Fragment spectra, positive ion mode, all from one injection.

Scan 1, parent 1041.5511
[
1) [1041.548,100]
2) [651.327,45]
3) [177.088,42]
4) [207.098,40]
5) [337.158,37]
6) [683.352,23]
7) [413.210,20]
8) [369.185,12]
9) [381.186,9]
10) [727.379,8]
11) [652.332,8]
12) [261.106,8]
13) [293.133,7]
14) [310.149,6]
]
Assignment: No confident match or formula. RT 405 s.

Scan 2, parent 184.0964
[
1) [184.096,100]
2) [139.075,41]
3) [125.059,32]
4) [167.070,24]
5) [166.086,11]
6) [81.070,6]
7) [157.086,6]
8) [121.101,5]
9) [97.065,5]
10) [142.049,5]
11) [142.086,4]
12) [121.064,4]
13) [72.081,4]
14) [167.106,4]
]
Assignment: Ion C9H14NO3+, likely [M+H]+ of C9H13NO3; structure open. (p = 0.91). RT 411 s.
Candidates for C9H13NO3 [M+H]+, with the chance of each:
3-Aipta, CC(=O)C1=C(O)C(C(C)C)NC1=O: 15%
none of these: 85%
Peaks:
184.096 = C9H14NO3+ precursor
167.070 = C9H11O3+ loss of NH3
166.086 = C9H12NO2+ loss of H2O
157.086 = C8H13O3+ loss of HCN
142.086 = C7H12NO2+ loss of C2H2O
142.049 = C6H8NO3+ loss of C3H6
139.075 = C8H11O2+ loss of CH3NO
125.059 = C7H9O2+ loss of C2H5NO
121.064 = C8H9O+ loss of CH5NO2
97.065 = C6H9O+ loss of C3H5NO2
81.070 = C6H9+
72.081 = C4H10N+

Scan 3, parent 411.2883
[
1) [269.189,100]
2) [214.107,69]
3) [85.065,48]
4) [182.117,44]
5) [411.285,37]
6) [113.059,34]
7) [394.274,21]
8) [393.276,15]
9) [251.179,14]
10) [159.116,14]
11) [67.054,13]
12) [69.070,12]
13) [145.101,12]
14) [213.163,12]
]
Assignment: Composition C27H39O3+; not identified further. Class: Steroids and steroid derivatives. (p = 1.00). RT 407 s.
Peaks:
411.285 = C27H39O3+ precursor
269.189 = C19H25O+
251.179 = C19H23+
213.163 = C16H21+
159.116 = C12H15+
145.101 = C11H13+
113.059 = C6H9O2+
85.065 = C5H9O+
69.070 = C5H9+
67.054 = C5H7+

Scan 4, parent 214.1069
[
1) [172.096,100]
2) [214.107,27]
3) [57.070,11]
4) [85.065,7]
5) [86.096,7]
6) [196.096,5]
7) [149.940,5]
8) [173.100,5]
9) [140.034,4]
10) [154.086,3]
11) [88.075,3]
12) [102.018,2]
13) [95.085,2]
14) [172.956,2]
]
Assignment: Composition C10H16NO4+; not identified further. (p = 1.00). RT 397 s.
Peaks:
214.107 = C10H16NO4+ precursor
196.096 = C10H14NO3+ loss of H2O
172.096 = C8H14NO3+ loss of C2H2O
86.096 = C5H12N+
85.065 = C5H9O+
57.070 = C4H9+

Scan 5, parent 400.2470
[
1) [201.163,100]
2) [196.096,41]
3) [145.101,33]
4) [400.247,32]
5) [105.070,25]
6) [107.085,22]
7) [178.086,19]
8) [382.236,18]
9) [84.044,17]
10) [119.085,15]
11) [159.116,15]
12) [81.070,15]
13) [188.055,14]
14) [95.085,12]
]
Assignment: C24H33NO4, seen as [M+H]+. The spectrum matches Altersetin, CC=CC=CC1C=CC2CC(C)CCC2C1(C)C(O)=C1C(=O)C(C(C)O)N=C1O (MSI level 2). Ambiguous: CC=CC=CC1C=CC2CC(C)CCC2C1(C)C(=O)c1c(O)[nH]c(C(C)O)c1O fits too. RT 398 s.
Peaks:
400.247 = C24H34NO4+ precursor
382.236 = C24H32NO3+ loss of H2O
201.163 = C15H21+
196.096 = C10H14NO3+
178.086 = C10H12NO2+
159.116 = C12H15+
145.101 = C11H13+
119.085 = C9H11+
107.085 = C8H11+
105.070 = C8H9+
95.085 = C7H11+
84.044 = C4H6NO+
81.070 = C6H9+

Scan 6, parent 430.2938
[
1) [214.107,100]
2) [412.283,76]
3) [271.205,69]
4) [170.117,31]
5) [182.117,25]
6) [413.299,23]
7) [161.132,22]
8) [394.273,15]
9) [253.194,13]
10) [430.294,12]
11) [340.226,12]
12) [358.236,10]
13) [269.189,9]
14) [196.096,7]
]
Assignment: C26H39NO4, [M+H]+: CCC(C)c1c(O)c(C(=O)C2C3C(C)CC(C)CC3C=CC2C2(C)OC2C)c(O)n1C or an isomer (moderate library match). RT 410 s.
Peaks:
430.294 = C26H40NO4+ precursor
412.283 = C26H38NO3+ loss of H2O
394.273 = C26H36NO2+ loss of 2 H2O
358.236 = C22H32NO3+ loss of C4H8O
340.226 = C22H30NO2+ loss of C4H10O2
214.107 = C10H16NO4+
196.096 = C10H14NO3+
182.117 = C10H16NO2+
170.117 = C9H16NO2+
161.132 = C12H17+

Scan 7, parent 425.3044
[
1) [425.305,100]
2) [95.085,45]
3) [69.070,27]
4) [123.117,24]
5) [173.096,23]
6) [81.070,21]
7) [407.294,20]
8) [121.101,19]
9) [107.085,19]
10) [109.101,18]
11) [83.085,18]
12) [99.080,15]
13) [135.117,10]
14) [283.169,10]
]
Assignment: Composition C28H41O3+; not identified further. (p = 0.99). RT 420 s.
Peaks:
425.305 = C28H41O3+ precursor
407.294 = C28H39O2+ loss of H2O
283.169 = C19H23O2+
173.096 = C12H13O+
135.117 = C10H15+
123.117 = C9H15+
121.101 = C9H13+
109.101 = C8H13+
107.085 = C8H11+
99.080 = C6H11O+
95.085 = C7H11+
83.085 = C6H11+
81.070 = C6H9+
69.070 = C5H9+

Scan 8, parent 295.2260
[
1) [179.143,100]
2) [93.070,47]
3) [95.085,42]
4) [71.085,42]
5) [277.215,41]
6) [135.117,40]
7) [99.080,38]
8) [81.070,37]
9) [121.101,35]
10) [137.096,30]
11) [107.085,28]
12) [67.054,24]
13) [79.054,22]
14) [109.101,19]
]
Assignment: Lipid FA 18:3;O (C18H30O3, [M+H]+), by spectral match. The places of the oxygens and of any double bond are not determined. Class: fatty acid. RT 402 s.
Peaks:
277.215 = C18H29O2+ loss of H2O
179.143 = C12H19O+
137.096 = C9H13O+
135.117 = C10H15+
121.101 = C9H13+
109.101 = C8H13+
107.085 = C8H11+
99.080 = C6H11O+
95.085 = C7H11+
93.070 = C7H9+
81.070 = C6H9+
79.054 = C6H7+
71.085 = C5H11+
67.054 = C5H7+

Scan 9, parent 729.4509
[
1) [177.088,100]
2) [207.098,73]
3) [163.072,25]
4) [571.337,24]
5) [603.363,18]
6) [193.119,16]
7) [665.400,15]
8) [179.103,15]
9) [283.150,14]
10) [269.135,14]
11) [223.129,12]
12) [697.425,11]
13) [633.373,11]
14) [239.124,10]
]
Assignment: Unknown. RT 412 s.

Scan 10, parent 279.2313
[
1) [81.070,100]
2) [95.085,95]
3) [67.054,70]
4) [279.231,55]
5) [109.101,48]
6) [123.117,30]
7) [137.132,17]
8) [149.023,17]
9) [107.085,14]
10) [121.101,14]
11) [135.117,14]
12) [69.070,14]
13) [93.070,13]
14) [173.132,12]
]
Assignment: Composition C18H31O2+; not identified further. Class: Fatty Acyls. (p = 1.00). RT 389 s.
Peaks:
279.231 = C18H31O2+ precursor
137.132 = C10H17+
135.117 = C10H15+
123.117 = C9H15+
121.101 = C9H13+
109.101 = C8H13+
107.085 = C8H11+
95.085 = C7H11+
93.070 = C7H9+
81.070 = C6H9+
69.070 = C5H9+
67.054 = C5H7+

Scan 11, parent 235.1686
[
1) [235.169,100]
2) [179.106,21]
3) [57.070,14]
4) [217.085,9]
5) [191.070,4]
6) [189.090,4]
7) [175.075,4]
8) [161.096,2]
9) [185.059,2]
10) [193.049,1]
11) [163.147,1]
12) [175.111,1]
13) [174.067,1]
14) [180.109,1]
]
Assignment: Ion C15H23O2+, likely [M+H]+ of C15H22O2; structure open. (p = 0.97). RT 410 s.
Candidates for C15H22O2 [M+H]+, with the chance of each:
3,5-Ditert-butyl-4-hydroxybenzaldehyde, CC(C)(C)c1cc(C=O)cc(C(C)(C)C)c1O: 39%
3,5-Di-tert-butylsalicylaldehyde, CC(C)(C)c1cc(C=O)c(O)c(C(C)(C)C)c1: 19%
3,5-Di-tert-butylbenzoic acid, CC(C)(C)c1cc(C(=O)O)cc(C(C)(C)C)c1: 4%
none of these: 38%
Peaks:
235.169 = C15H23O2+ precursor
179.106 = C11H15O2+ loss of C4H8
175.111 = C12H15O+ loss of C3H8O
163.147 = C12H19+ loss of C3H4O2
161.096 = C11H13O+ loss of C4H10O
57.070 = C4H9+

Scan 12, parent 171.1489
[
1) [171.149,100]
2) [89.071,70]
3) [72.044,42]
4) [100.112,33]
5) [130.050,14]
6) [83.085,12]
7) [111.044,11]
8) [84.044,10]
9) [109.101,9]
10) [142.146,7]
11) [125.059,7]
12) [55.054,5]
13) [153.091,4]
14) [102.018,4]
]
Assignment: Ion C9H19N2O+, likely [M+H]+ of C9H18N2O; structure open. (p = 0.92). RT 418 s.
Candidates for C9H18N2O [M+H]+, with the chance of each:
3-Cyclohexyl-1,1-dimethylurea, CN(C)C(=O)NC1CCCCC1: 14%
none of these: 86%
Peaks:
171.149 = C9H19N2O+ precursor
109.101 = C8H13+ loss of CH6N2O
100.112 = C6H14N+ loss of C3H5NO
89.071 = C3H9N2O+ loss of C6H10
84.044 = C4H6NO+ loss of C5H13N
83.085 = C6H11+ loss of C3H8N2O
72.044 = C3H6NO+ loss of C6H13N
55.054 = C4H7+

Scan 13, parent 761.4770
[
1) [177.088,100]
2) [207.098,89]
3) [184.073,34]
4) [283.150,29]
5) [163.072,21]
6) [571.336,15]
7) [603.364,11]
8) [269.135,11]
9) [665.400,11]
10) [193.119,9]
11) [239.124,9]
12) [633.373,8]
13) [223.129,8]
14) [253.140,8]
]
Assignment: Unassigned. RT 412 s.

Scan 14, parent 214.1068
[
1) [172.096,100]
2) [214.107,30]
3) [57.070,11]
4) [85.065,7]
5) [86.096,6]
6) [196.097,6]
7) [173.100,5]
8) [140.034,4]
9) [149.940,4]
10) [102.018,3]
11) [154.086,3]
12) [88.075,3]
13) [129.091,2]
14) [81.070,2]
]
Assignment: Composition C10H16NO4+; not identified further. (p = 1.00). RT 408 s.
Peaks:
214.107 = C10H16NO4+ precursor
196.097 = C10H14NO3+ loss of H2O
172.096 = C8H14NO3+ loss of C2H2O
86.096 = C5H12N+
85.065 = C5H9O+
57.070 = C4H9+

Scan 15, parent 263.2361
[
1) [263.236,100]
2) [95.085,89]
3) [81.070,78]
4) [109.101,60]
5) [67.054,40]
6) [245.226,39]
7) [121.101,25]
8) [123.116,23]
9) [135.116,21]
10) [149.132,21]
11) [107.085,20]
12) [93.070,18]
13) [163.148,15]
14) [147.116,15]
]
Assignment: Composition C18H31O+; not identified further. Class: Fatty Acyls. (p = 1.00). RT 392 s.
Peaks:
263.236 = C18H31O+ precursor
245.226 = C18H29+ loss of H2O
163.148 = C12H19+
149.132 = C11H17+
147.116 = C11H15+
135.116 = C10H15+
123.116 = C9H15+
121.101 = C9H13+
109.101 = C8H13+
107.085 = C8H11+
95.085 = C7H11+
93.070 = C7H9+
81.070 = C6H9+
67.054 = C5H7+

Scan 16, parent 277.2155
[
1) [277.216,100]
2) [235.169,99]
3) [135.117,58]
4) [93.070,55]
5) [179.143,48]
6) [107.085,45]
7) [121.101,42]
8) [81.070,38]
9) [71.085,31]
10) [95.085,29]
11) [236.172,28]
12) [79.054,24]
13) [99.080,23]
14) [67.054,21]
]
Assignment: Composition C18H29O2+; not identified further. May be an in-source fragment. (p = 1.00). RT 402 s.
Peaks:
277.216 = C18H29O2+ precursor
235.169 = C15H23O2+ loss of C3H6
179.143 = C12H19O+ loss of C6H10O
135.117 = C10H15+
121.101 = C9H13+
107.085 = C8H11+
99.080 = C6H11O+
95.085 = C7H11+
93.070 = C7H9+
81.070 = C6H9+
79.054 = C6H7+
71.085 = C5H11+
67.054 = C5H7+

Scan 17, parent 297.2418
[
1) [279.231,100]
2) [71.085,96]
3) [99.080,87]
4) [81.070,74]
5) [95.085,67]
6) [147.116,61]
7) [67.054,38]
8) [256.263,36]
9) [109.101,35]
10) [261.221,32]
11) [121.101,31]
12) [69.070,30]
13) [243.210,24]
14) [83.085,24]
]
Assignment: Composition C18H33O3+; not identified further. (p = 1.00). RT 417 s.
Peaks:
279.231 = C18H31O2+ loss of H2O
261.221 = C18H29O+ loss of 2 H2O
243.210 = C18H27+ loss of 3 H2O
147.116 = C11H15+
121.101 = C9H13+
109.101 = C8H13+
99.080 = C6H11O+
95.085 = C7H11+
83.085 = C6H11+
81.070 = C6H9+
71.085 = C5H11+
69.070 = C5H9+
67.054 = C5H7+

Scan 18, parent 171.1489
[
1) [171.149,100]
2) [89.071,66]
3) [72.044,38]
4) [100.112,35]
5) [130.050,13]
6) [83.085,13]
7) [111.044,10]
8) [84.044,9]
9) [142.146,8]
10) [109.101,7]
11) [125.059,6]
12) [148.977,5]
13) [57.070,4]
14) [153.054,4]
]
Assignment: Ion C9H19N2O+, likely [M+H]+ of C9H18N2O; structure open. (p = 0.92). RT 403 s.
Candidates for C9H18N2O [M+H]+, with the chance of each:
3-Cyclohexyl-1,1-dimethylurea, CN(C)C(=O)NC1CCCCC1: 14%
none of these: 86%
Peaks:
171.149 = C9H19N2O+ precursor
109.101 = C8H13+ loss of CH6N2O
100.112 = C6H14N+ loss of C3H5NO
89.071 = C3H9N2O+ loss of C6H10
84.044 = C4H6NO+ loss of C5H13N
83.085 = C6H11+ loss of C3H8N2O
72.044 = C3H6NO+ loss of C6H13N
57.070 = C4H9+

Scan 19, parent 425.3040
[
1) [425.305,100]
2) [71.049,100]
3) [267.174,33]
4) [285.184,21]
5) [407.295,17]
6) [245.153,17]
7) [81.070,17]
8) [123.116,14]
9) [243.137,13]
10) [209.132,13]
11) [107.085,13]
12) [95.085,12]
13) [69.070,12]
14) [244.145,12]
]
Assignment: Composition C28H41O3+; not identified further. (p = 0.93). RT 409 s.
Peaks:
425.305 = C28H41O3+ precursor
407.295 = C28H39O2+ loss of H2O
285.184 = C19H25O2+
267.174 = C19H23O+
245.153 = C16H21O2+
244.145 = C16H20O2+•
243.137 = C16H19O2+
209.132 = C16H17+
123.116 = C9H15+
107.085 = C8H11+
95.085 = C7H11+
81.070 = C6H9+
71.049 = C4H7O+
69.070 = C5H9+

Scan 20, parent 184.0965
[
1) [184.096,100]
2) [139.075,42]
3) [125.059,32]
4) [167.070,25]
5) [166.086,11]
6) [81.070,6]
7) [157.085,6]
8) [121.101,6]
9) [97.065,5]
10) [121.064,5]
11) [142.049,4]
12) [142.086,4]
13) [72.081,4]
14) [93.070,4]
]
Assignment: Ion C9H14NO3+, likely [M+H]+ of C9H13NO3; structure open. (p = 0.91). RT 422 s.
Candidates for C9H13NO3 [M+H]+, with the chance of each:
3-Aipta, CC(=O)C1=C(O)C(C(C)C)NC1=O: 15%
none of these: 85%
Peaks:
184.096 = C9H14NO3+ precursor
167.070 = C9H11O3+ loss of NH3
166.086 = C9H12NO2+ loss of H2O
157.085 = C8H13O3+ loss of HCN
142.086 = C7H12NO2+ loss of C2H2O
142.049 = C6H8NO3+ loss of C3H6
139.075 = C8H11O2+ loss of CH3NO
125.059 = C7H9O2+ loss of C2H5NO
121.064 = C8H9O+ loss of CH5NO2
97.065 = C6H9O+ loss of C3H5NO2
93.070 = C7H9+ loss of C2H5NO3
81.070 = C6H9+
72.081 = C4H10N+

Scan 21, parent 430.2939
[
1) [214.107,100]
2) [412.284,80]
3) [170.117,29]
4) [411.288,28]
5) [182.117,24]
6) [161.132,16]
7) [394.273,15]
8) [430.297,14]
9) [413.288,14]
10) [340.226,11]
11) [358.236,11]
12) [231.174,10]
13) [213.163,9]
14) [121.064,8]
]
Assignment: C26H39NO4, [M+H]+: CCC(C)c1c(O)c(C(=O)C2C3C(C)CC(C)CC3C=CC2C2(C)OC2C)c(O)n1C or an isomer (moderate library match). RT 394 s.
Peaks:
430.297 = C26H40NO4+ precursor
412.284 = C26H38NO3+ loss of H2O
394.273 = C26H36NO2+ loss of 2 H2O
358.236 = C22H32NO3+ loss of C4H8O
340.226 = C22H30NO2+ loss of C4H10O2
231.174 = C16H23O+
214.107 = C10H16NO4+
213.163 = C16H21+
182.117 = C10H16NO2+
170.117 = C9H16NO2+
161.132 = C12H17+

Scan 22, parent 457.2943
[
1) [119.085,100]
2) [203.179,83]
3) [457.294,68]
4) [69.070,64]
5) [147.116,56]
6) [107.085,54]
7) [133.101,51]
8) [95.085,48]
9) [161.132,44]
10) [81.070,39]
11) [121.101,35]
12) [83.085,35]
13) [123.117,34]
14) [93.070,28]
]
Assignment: Composition C28H41O5+; not identified further. (p = 0.99). RT 389 s.
Peaks:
457.294 = C28H41O5+ precursor
203.179 = C15H23+
161.132 = C12H17+
147.116 = C11H15+
133.101 = C10H13+
123.117 = C9H15+
121.101 = C9H13+
119.085 = C9H11+
107.085 = C8H11+
95.085 = C7H11+
93.070 = C7H9+
83.085 = C6H11+
81.070 = C6H9+
69.070 = C5H9+

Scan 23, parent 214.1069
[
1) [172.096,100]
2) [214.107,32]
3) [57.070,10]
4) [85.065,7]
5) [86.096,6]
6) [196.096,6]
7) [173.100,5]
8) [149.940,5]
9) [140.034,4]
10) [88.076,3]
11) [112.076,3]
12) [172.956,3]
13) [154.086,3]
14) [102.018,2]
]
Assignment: Composition C10H16NO4+; not identified further. (p = 1.00). RT 420 s.
Peaks:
214.107 = C10H16NO4+ precursor
196.096 = C10H14NO3+ loss of H2O
172.096 = C8H14NO3+ loss of C2H2O
140.034 = C6H6NO3+ loss of C4H10O
86.096 = C5H12N+
85.065 = C5H9O+
57.070 = C4H9+

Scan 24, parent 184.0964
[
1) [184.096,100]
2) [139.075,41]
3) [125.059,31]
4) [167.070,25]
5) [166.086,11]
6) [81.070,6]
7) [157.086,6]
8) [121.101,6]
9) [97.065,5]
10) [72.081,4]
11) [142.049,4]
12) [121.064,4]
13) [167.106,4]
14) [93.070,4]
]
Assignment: Ion C9H14NO3+, likely [M+H]+ of C9H13NO3; structure open. (p = 0.91). RT 400 s.
Candidates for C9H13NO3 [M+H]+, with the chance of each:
3-Aipta, CC(=O)C1=C(O)C(C(C)C)NC1=O: 15%
none of these: 85%
Peaks:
184.096 = C9H14NO3+ precursor
167.070 = C9H11O3+ loss of NH3
166.086 = C9H12NO2+ loss of H2O
157.086 = C8H13O3+ loss of HCN
142.049 = C6H8NO3+ loss of C3H6
139.075 = C8H11O2+ loss of CH3NO
125.059 = C7H9O2+ loss of C2H5NO
121.064 = C8H9O+ loss of CH5NO2
97.065 = C6H9O+ loss of C3H5NO2
93.070 = C7H9+ loss of C2H5NO3
81.070 = C6H9+
72.081 = C4H10N+

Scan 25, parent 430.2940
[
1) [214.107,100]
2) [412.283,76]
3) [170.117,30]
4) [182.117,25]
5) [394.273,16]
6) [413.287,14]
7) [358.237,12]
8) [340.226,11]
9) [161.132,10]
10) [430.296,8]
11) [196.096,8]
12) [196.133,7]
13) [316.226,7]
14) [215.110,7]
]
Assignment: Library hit: C1C(C)CC(C)C2C1C=CC(C1(C)OC1C)C2C(=O)c1c(O)c(C(C)CC)n(C)c1O; C26H39NO4; [M+H]+. RT 421 s.
Peaks:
430.296 = C26H40NO4+ precursor
412.283 = C26H38NO3+ loss of H2O
394.273 = C26H36NO2+ loss of 2 H2O
358.237 = C22H32NO3+ from *C1C=CC2CC(C)CC(C)C2C1C(=O)c1c(O)c(C(C)CC)n(C)c1O
340.226 = C22H30NO2+ loss of C4H10O2
316.226 = C20H30NO2+
214.107 = C10H16NO4+
196.133 = C11H18NO2+
196.096 = C10H14NO3+ from *C(=O)c1c(O)c(C(C)CC)n(C)c1O
182.117 = C10H16NO2+
170.117 = C9H16NO2+ from *c1c(O)c(C(C)CC)n(C)c1O
161.132 = C12H17+

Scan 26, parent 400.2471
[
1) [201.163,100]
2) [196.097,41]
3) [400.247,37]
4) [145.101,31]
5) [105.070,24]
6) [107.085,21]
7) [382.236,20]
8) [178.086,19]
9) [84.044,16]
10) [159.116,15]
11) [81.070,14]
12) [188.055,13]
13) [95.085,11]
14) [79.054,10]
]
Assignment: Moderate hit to Altersetin, CC(O)C1N=C(O)C(=C(O)C2(C)C(C=CC=CC)C=CC3CC(C)CCC32)C1=O; C24H33NO4 as [M+H]+. The formula is firmer than the structure. The spectrum does not separate it from CC=CC=CC1C=CC2CC(C)CCC2C1(C)C(=O)c1c(O)[nH]c(C(C)O)c1O. Belongs to Organoheterocyclic compounds / Pyrrolines. RT 420 s.
Peaks:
400.247 = C24H34NO4+ precursor
382.236 = C24H32NO3+ loss of H2O
201.163 = C15H21+
196.097 = C10H14NO3+
178.086 = C10H12NO2+
159.116 = C12H15+
145.101 = C11H13+
107.085 = C8H11+
105.070 = C8H9+
95.085 = C7H11+
84.044 = C4H6NO+
81.070 = C6H9+
79.054 = C6H7+

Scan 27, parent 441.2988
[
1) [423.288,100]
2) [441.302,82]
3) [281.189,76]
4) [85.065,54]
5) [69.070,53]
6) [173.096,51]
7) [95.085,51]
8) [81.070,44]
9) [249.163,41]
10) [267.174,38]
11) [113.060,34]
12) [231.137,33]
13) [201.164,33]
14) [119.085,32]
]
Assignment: No annotation. RT 398 s.

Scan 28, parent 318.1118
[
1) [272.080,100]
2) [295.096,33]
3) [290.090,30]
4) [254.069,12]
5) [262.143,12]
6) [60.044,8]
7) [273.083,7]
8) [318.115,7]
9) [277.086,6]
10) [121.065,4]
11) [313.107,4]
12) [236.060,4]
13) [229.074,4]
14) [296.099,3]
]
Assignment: Unassigned. RT 403 s.

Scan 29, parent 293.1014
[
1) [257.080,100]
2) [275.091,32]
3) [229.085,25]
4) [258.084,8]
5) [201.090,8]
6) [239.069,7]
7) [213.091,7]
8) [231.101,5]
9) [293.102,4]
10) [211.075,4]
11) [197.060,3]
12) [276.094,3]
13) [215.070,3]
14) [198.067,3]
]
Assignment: Altenuene, C15H16O6, [M+H]+, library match (level 2). SMILES C1(O)C=C2c3cc(OC)cc(O)c3C(=O)OC2(C)CC1O Isomers are not excluded. (Organoheterocyclic compounds > Benzopyrans). RT 417 s.
Peaks:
293.102 = C15H17O6+ precursor
275.091 = C15H15O5+ loss of H2O
257.080 = C15H13O4+ loss of 2 H2O
239.069 = C15H11O3+ loss of 3 H2O
231.101 = C14H15O3+ loss of CH2O3
229.085 = C14H13O3+ loss of CH2O2 + H2O
215.070 = C13H11O3+ loss of C2H6O3
213.091 = C14H13O2+ loss of CH4O4
211.075 = C14H11O2+ loss of CH6O4
201.090 = C13H13O2+ loss of C2H4O4
197.060 = C13H9O2+ loss of C2H8O4

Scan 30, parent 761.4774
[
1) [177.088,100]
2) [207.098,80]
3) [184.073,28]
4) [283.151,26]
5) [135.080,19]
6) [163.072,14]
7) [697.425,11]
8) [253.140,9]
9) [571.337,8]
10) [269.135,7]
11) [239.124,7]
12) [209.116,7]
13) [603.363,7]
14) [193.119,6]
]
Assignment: No annotation. RT 423 s.

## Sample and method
Species: Alternaria
Acquired on: Q Exactive
Study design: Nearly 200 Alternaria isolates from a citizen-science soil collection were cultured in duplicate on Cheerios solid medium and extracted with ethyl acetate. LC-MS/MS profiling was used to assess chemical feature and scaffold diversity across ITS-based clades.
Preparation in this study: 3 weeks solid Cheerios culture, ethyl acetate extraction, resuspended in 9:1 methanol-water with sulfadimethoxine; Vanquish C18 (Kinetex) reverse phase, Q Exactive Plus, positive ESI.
Time: 3 weeks
Extract: ethyl acetate
Method: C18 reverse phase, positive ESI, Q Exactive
Material: fungal culture extract
Data set: Chemical and Genetic Fungal Diversity
